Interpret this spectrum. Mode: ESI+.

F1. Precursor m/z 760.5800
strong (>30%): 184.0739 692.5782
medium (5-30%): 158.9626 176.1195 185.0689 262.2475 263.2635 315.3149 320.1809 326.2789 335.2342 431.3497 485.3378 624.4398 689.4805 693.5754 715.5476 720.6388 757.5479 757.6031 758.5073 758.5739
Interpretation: Lipid: PC 34:1 (C42H82NO8P, [M+H]+). RT = 700 s.
Peak assignments: 485.3378: C27H50O5P+ | 693.5754: C39H82O7P+

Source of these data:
Species: Homo sapiens
Acquired on: maXis
Study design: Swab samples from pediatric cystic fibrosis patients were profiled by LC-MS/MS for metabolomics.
Clinical group: pediatric cystic fibrosis
Method: maXis LC-MS/MS
Title: Pediatric CF samples
Accession: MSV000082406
